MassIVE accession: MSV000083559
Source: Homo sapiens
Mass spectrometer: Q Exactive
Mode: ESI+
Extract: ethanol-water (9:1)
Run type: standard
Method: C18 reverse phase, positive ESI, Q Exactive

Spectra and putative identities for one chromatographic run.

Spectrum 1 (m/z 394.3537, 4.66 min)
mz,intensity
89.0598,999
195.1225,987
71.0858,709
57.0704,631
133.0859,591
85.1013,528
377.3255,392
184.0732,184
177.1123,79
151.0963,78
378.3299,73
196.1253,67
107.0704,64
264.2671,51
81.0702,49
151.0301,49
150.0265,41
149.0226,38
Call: Ion C21H48NO5+, likely [M+NH4]+ of C21H44O5; structure open. Confidence 0.98.
Structure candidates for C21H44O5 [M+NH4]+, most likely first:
  2-[2-[2-(2-tridecoxyethoxy)ethoxy]ethoxy]ethanol, CCCCCCCCCCCCCOCCOCCOCCOCCO: 30%
  2-[2-[2-[2-(11-methyldodecoxy)ethoxy]ethoxy]ethoxy]ethanol, CC(C)CCCCCCCCCCOCCOCCOCCOCCO: 5%
  not listed: 65%
Peak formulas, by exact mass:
  377.3255: C21H45O5+
  264.2671: C18H34N+
  195.1225: C8H19O5+
  151.0963: C6H15O4+
  107.0704: C4H11O3+
  85.1013: C6H13+
  81.0702: C6H9+
  71.0858: C5H11+
  57.0704: C4H9+

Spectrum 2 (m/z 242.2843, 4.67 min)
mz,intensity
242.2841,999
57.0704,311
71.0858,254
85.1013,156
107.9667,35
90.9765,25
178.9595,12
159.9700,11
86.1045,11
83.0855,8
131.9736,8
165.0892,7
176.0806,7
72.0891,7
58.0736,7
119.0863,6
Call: Ion formula C16H36N+; adduct and structure open. Confidence 1.00.
Peak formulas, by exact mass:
  242.2841: C16H36N+ (precursor)
  85.1013: C6H13+
  71.0858: C5H11+
  57.0704: C4H9+

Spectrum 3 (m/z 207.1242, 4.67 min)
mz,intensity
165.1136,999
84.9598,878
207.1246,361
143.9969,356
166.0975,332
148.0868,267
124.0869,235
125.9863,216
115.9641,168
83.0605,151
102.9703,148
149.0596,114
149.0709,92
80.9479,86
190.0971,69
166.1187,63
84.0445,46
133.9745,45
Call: Ion formula C10H15N4O+; adduct and structure open. Confidence 0.96.
Peak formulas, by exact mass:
  207.1246: C10H15N4O+ (precursor)
  190.0971: C10H12N3O+
  166.0975: C8H12N3O+
  165.1136: C8H13N4+
  149.0709: C8H9N2O+
  148.0868: C8H10N3+
  124.0869: C6H10N3+
  84.0445: C4H6NO+
  83.0605: C4H7N2+

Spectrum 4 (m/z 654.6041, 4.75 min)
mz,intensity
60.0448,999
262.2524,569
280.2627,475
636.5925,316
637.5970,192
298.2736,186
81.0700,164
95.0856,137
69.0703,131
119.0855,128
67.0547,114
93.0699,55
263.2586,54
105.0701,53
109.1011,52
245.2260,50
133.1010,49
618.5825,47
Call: Ion formula C40H80NO5+; adduct and structure open. Confidence 1.00.
Peak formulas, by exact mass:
  636.5925: C40H78NO4+
  618.5825: C40H76NO3+
  298.2736: C18H36NO2+
  280.2627: C18H34NO+
  262.2524: C18H32N+
  245.2260: C18H29+
  133.1010: C10H13+
  119.0855: C9H11+
  109.1011: C8H13+
  105.0701: C8H9+
  95.0856: C7H11+
  93.0699: C7H9+
  81.0700: C6H9+
  69.0703: C5H9+
  67.0547: C5H7+
  60.0448: C2H6NO+

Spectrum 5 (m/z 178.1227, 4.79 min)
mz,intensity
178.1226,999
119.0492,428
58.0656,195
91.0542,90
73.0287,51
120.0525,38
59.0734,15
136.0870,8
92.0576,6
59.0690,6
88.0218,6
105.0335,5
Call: Ion formula C11H16NO+; adduct and structure open. Class: Benzene and substituted derivatives. Confidence 1.00.
Structure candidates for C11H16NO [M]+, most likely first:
  (3-formylphenyl)methyl-trimethylazanium, C[N+](C)(C)Cc1cccc(C=O)c1: 34%
  (2-formylphenyl)methyl-trimethylazanium, C[N+](C)(C)Cc1ccccc1C=O: 27%
  trimethyl(phenacyl)azanium, C[N+](C)(C)CC(=O)c1ccccc1: 16%
  (4-formylphenyl)methyl-trimethylazanium, C[N+](C)(C)Cc1ccc(C=O)cc1: 4%
  not listed: 19%
Peak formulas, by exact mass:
  178.1226: C11H16NO+ (precursor)
  119.0492: C8H7O+
  91.0542: C7H7+
  58.0656: C3H8N+

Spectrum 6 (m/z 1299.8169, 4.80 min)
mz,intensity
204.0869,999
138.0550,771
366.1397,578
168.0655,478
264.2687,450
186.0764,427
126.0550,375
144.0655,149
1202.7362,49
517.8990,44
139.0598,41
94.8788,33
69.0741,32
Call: Not annotated.

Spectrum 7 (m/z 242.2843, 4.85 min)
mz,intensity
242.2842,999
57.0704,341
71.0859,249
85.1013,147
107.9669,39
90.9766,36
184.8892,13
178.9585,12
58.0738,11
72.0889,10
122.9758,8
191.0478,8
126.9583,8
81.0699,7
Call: Ion formula C16H36N+; adduct and structure open. Confidence 1.00.
Peak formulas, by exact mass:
  242.2842: C16H36N+ (precursor)
  85.1013: C6H13+
  71.0859: C5H11+
  57.0704: C4H9+

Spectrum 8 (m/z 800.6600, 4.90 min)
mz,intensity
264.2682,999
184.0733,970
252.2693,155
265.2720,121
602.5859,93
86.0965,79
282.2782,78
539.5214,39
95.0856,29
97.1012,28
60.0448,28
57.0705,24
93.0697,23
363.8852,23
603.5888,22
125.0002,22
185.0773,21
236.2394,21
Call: Unknown.

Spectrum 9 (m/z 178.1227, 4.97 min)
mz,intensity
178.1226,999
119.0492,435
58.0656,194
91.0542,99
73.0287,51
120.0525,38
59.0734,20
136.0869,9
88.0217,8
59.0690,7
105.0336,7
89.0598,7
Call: Ion formula C11H16NO+; adduct and structure open. Confidence 1.00.
Structure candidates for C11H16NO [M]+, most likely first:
  (3-formylphenyl)methyl-trimethylazanium, C[N+](C)(C)Cc1cccc(C=O)c1: 34%
  (2-formylphenyl)methyl-trimethylazanium, C[N+](C)(C)Cc1ccccc1C=O: 27%
  trimethyl(phenacyl)azanium, C[N+](C)(C)CC(=O)c1ccccc1: 16%
  (4-formylphenyl)methyl-trimethylazanium, C[N+](C)(C)Cc1ccc(C=O)cc1: 4%
  not listed: 19%
Peak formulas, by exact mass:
  178.1226: C11H16NO+ (precursor)
  119.0492: C8H7O+
  91.0542: C7H7+
  58.0656: C3H8N+

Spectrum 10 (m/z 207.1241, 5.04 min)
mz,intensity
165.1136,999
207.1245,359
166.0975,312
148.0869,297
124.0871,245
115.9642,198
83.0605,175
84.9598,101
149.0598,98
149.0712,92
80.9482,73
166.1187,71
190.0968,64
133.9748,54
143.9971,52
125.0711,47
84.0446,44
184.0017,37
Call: Ion formula C10H15N4O+; adduct and structure open. Confidence 1.00.
Peak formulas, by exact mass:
  207.1245: C10H15N4O+ (precursor)
  190.0968: C10H12N3O+
  166.0975: C8H12N3O+
  165.1136: C8H13N4+
  149.0712: C8H9N2O+
  148.0869: C8H10N3+
  125.0711: C6H9N2O+
  124.0871: C6H10N3+
  84.0446: C4H6NO+
  83.0605: C4H7N2+

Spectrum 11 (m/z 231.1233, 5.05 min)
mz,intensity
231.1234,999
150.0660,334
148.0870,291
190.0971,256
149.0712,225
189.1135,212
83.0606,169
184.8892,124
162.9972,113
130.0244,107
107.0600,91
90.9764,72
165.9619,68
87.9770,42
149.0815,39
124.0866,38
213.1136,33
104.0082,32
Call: Ion formula C12H15N4O+; adduct and structure open. Confidence 1.00.
Peak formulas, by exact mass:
  231.1234: C12H15N4O+ (precursor)
  213.1136: C12H13N4+
  190.0971: C10H12N3O+
  189.1135: C10H13N4+
  150.0660: C7H8N3O+
  149.0815: C7H9N4+
  149.0712: C8H9N2O+
  148.0870: C8H10N3+
  124.0866: C6H10N3+
  107.0600: C6H7N2+
  83.0606: C4H7N2+

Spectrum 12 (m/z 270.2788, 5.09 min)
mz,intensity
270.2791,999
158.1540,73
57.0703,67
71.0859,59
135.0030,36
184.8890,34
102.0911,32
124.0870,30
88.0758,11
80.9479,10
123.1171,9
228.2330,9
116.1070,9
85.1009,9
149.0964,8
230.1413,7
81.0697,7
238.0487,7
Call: Ion C17H36NO+, likely [M+H]+ of C17H35NO; structure open. Confidence 0.93.
Structure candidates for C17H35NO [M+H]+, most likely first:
  N,N-bis(2-ethylhexyl)formamide, CCCCC(CC)CN(C=O)CC(CC)CCCC: 24%
  N-octylnonanamide, CCCCCCCCNC(=O)CCCCCCCC: 6%
  N,N-dioctylformamide, CCCCCCCCN(C=O)CCCCCCCC: 4%
  not listed: 66%
Peak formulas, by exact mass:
  270.2791: C17H36NO+ (precursor)
  228.2330: C14H30NO+
  158.1540: C9H20NO+
  123.1171: C9H15+
  116.1070: C6H14NO+
  102.0911: C5H12NO+
  88.0758: C4H10NO+
  85.1009: C6H13+
  81.0697: C6H9+
  71.0859: C5H11+
  57.0703: C4H9+

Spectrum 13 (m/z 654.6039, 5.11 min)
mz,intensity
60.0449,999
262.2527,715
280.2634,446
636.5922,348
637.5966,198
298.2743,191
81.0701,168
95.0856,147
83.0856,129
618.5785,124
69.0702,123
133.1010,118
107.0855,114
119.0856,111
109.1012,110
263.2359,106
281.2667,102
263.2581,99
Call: Ion formula C40H80NO5+; adduct and structure open. Confidence 1.00.
Peak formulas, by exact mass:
  636.5922: C40H78NO4+
  618.5785: C40H76NO3+
  298.2743: C18H36NO2+
  280.2634: C18H34NO+
  263.2359: C18H31O+
  262.2527: C18H32N+
  133.1010: C10H13+
  119.0856: C9H11+
  109.1012: C8H13+
  107.0855: C8H11+
  95.0856: C7H11+
  83.0856: C6H11+
  81.0701: C6H9+
  69.0702: C5H9+
  60.0449: C2H6NO+

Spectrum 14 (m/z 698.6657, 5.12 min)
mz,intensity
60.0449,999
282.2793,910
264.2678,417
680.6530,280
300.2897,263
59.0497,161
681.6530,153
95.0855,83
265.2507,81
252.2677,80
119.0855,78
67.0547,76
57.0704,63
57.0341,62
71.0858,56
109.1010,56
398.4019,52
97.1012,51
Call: Ion formula C43H88NO5+; adduct and structure open. Confidence 1.00.
Peak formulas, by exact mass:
  680.6530: C43H86NO4+
  300.2897: C18H38NO2+
  282.2793: C18H36NO+
  264.2678: C18H34N+
  252.2677: C17H34N+
  119.0855: C9H11+
  109.1010: C8H13+
  97.1012: C7H13+
  95.0855: C7H11+
  71.0858: C5H11+
  67.0547: C5H7+
  60.0449: C2H6NO+
  59.0497: C3H7O+
  57.0704: C4H9+
  57.0341: C3H5O+

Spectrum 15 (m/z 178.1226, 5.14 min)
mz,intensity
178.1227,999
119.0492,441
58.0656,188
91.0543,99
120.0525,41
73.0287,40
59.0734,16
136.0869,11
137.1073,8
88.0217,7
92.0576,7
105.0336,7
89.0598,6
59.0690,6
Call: Ion formula C11H16NO+; adduct and structure open. Class: Benzene and substituted derivatives. Confidence 1.00.
Structure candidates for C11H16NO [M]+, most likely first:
  (3-formylphenyl)methyl-trimethylazanium, C[N+](C)(C)Cc1cccc(C=O)c1: 34%
  (2-formylphenyl)methyl-trimethylazanium, C[N+](C)(C)Cc1ccccc1C=O: 27%
  trimethyl(phenacyl)azanium, C[N+](C)(C)CC(=O)c1ccccc1: 16%
  (4-formylphenyl)methyl-trimethylazanium, C[N+](C)(C)Cc1ccc(C=O)cc1: 4%
  not listed: 19%
Peak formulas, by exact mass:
  178.1227: C11H16NO+ (precursor)
  119.0492: C8H7O+
  91.0543: C7H7+
  58.0656: C3H8N+

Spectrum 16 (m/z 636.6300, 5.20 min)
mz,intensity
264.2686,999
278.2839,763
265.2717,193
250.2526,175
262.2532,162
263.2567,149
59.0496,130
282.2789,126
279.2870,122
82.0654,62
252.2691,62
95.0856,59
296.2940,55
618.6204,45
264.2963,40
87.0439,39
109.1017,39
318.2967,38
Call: Cer 41:1;O2, C41H81NO3, [M+H]+; ceramide by its class-specific fragments.
Peak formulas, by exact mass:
  618.6204: C41H80NO2+
  296.2940: C19H38NO+
  282.2789: C18H36NO+
  278.2839: C19H36N+
  264.2686: C18H34N+
  262.2532: C18H32N+
  252.2691: C17H34N+
  250.2526: C17H32N+
  95.0856: C7H11+
  82.0654: C5H8N+
  59.0496: C3H7O+

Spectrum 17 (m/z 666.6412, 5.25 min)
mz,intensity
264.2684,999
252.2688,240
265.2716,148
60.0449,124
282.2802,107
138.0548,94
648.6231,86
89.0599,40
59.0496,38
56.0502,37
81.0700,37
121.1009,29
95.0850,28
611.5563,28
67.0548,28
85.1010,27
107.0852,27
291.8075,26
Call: Ion C42H84NO4+, likely [M+H]+ of C42H83NO4; structure open. Confidence 0.94.
Peak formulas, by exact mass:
  282.2802: C18H36NO+
  264.2684: C18H34N+
  252.2688: C17H34N+
  138.0548: C7H8NO2+
  60.0449: C2H6NO+

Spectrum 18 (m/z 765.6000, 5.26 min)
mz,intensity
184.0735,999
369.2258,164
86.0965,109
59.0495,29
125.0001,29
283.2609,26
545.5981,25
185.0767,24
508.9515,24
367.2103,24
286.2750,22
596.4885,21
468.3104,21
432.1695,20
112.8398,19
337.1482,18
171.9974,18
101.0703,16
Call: Unknown.

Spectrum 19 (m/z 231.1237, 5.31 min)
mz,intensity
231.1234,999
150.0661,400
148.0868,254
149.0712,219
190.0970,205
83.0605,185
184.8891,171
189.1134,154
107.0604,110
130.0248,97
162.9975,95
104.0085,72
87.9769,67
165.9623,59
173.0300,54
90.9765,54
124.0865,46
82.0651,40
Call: Ion formula C12H15N4O+; adduct and structure open. Confidence 1.00.
Peak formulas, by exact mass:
  231.1234: C12H15N4O+ (precursor)
  190.0970: C10H12N3O+
  189.1134: C10H13N4+
  150.0661: C7H8N3O+
  149.0712: C8H9N2O+
  148.0868: C8H10N3+
  124.0865: C6H10N3+
  107.0604: C6H7N2+
  83.0605: C4H7N2+
  82.0651: C5H8N+

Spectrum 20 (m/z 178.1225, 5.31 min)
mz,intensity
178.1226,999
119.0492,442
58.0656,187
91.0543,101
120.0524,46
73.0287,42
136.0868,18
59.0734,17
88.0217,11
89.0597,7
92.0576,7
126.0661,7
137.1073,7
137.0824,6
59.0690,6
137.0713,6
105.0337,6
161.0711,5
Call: Ion formula C11H16NO+; adduct and structure open. Confidence 1.00.
Structure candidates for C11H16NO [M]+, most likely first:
  (3-formylphenyl)methyl-trimethylazanium, C[N+](C)(C)Cc1cccc(C=O)c1: 34%
  (2-formylphenyl)methyl-trimethylazanium, C[N+](C)(C)Cc1ccccc1C=O: 27%
  trimethyl(phenacyl)azanium, C[N+](C)(C)CC(=O)c1ccccc1: 16%
  (4-formylphenyl)methyl-trimethylazanium, C[N+](C)(C)Cc1ccc(C=O)cc1: 4%
  not listed: 19%
Peak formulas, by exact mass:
  178.1226: C11H16NO+ (precursor)
  119.0492: C8H7O+
  91.0543: C7H7+
  58.0656: C3H8N+

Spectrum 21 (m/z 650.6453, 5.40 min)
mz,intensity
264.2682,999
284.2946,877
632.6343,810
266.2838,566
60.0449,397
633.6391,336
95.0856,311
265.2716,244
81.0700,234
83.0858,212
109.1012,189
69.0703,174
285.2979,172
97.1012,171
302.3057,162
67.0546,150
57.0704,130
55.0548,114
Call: ceramide; Cer 18:1;O2/24:0; C42H83NO3; [M+H]+. Double-bond positions are not determined.
Peak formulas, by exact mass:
  632.6343: C42H82NO2+
  302.3057: C18H40NO2+
  284.2946: C18H38NO+
  266.2838: C18H36N+
  264.2682: C18H34N+
  109.1012: C8H13+
  97.1012: C7H13+
  95.0856: C7H11+
  83.0858: C6H11+
  81.0700: C6H9+
  69.0703: C5H9+
  67.0546: C5H7+
  60.0449: C2H6NO+
  57.0704: C4H9+
  55.0548: C4H7+

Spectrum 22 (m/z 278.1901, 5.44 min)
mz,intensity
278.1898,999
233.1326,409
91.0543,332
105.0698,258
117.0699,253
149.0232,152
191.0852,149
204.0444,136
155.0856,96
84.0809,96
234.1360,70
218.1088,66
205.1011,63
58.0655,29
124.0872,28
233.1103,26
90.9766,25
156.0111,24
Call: Ion formula C20H24N+; adduct and structure open. Confidence 1.00.
Peak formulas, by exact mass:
  278.1898: C20H24N+ (precursor)
  233.1326: C18H17+
  218.1088: C17H14+•
  205.1011: C16H13+
  191.0852: C15H11+
  155.0856: C12H11+
  117.0699: C9H9+
  105.0698: C8H9+
  91.0543: C7H7+
  84.0809: C5H10N+
  58.0655: C3H8N+

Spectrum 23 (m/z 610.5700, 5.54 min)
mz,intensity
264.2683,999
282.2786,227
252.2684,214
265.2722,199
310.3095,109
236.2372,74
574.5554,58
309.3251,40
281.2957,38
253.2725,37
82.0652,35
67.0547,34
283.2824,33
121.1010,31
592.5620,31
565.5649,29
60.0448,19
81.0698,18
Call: No annotation.

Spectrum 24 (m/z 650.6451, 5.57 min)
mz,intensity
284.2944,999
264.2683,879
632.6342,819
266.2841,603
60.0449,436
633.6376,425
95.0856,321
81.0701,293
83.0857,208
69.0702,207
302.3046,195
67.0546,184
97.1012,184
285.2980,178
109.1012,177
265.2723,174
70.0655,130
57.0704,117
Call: Level 3: Cer 18:1;O2/24:0 | C42H83NO3 | [M+H]+.
Peak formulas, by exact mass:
  632.6342: C42H82NO2+
  302.3046: C18H40NO2+
  284.2944: C18H38NO+
  266.2841: C18H36N+
  264.2683: C18H34N+
  109.1012: C8H13+
  97.1012: C7H13+
  95.0856: C7H11+
  83.0857: C6H11+
  81.0701: C6H9+
  70.0655: C4H8N+
  69.0702: C5H9+
  67.0546: C5H7+
  60.0449: C2H6NO+
  57.0704: C4H9+

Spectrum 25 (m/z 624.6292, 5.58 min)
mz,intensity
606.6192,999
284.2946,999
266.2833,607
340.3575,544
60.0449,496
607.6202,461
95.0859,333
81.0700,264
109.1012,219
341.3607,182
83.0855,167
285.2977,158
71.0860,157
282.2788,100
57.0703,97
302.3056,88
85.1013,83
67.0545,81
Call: [M+H]+ of C40H81NO3. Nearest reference: Cer 40:0;O2; the fit is partial. Only the total of carbons and double bonds is known.
Peak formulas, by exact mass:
  606.6192: C40H80NO2+
  340.3575: C22H46NO+
  302.3056: C18H40NO2+
  284.2946: C18H38NO+
  266.2833: C18H36N+
  109.1012: C8H13+
  95.0859: C7H11+

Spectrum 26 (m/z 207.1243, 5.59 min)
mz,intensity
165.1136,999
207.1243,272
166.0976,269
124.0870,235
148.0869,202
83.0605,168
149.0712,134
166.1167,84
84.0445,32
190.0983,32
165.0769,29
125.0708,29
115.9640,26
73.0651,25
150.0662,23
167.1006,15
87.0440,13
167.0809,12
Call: Ion formula C10H15N4O+; adduct and structure open. Confidence 0.95.
Peak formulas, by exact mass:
  207.1243: C10H15N4O+ (precursor)
  166.0976: C8H12N3O+
  165.1136: C8H13N4+
  149.0712: C8H9N2O+
  148.0869: C8H10N3+
  124.0870: C6H10N3+
  83.0605: C4H7N2+

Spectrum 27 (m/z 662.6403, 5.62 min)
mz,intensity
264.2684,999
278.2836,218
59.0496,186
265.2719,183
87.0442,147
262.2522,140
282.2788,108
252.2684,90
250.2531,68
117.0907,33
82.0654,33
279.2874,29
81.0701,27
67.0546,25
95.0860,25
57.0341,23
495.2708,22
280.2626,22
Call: [M+H]+ of Cer 43:2;O2, C43H83NO3. Confidence 0.97.
Peak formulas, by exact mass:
  282.2788: C18H36NO+
  278.2836: C19H36N+
  264.2684: C18H34N+
  262.2522: C18H32N+
  252.2684: C17H34N+
  250.2531: C17H32N+
  87.0442: C4H7O2+
  59.0496: C3H7O+

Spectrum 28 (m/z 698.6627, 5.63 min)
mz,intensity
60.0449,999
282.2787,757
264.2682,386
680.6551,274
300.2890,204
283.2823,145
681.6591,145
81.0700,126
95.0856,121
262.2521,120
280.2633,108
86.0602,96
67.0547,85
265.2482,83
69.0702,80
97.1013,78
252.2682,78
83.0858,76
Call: Ion formula C43H88NO5+; adduct and structure open. Class: Sphingolipids. Confidence 1.00.
Peak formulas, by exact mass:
  680.6551: C43H86NO4+
  300.2890: C18H38NO2+
  282.2787: C18H36NO+
  280.2633: C18H34NO+
  264.2682: C18H34N+
  262.2521: C18H32N+
  252.2682: C17H34N+
  97.1013: C7H13+
  95.0856: C7H11+
  86.0602: C4H8NO+
  83.0858: C6H11+
  81.0700: C6H9+
  69.0702: C5H9+
  67.0547: C5H7+
  60.0449: C2H6NO+

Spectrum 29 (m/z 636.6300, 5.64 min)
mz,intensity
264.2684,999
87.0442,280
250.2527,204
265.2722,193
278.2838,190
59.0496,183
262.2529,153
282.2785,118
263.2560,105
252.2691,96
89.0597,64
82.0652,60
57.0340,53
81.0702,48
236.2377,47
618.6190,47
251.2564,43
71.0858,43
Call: [M+H]+ of Cer 18:1;O2/23:0, C41H81NO3 (rule-based lipid annotation).
Peak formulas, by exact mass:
  618.6190: C41H80NO2+
  282.2785: C18H36NO+
  278.2838: C19H36N+
  264.2684: C18H34N+
  262.2529: C18H32N+
  252.2691: C17H34N+
  250.2527: C17H32N+
  236.2377: C16H30N+
  87.0442: C4H7O2+
  82.0652: C5H8N+
  81.0702: C6H9+
  71.0858: C5H11+
  59.0496: C3H7O+
  57.0340: C3H5O+
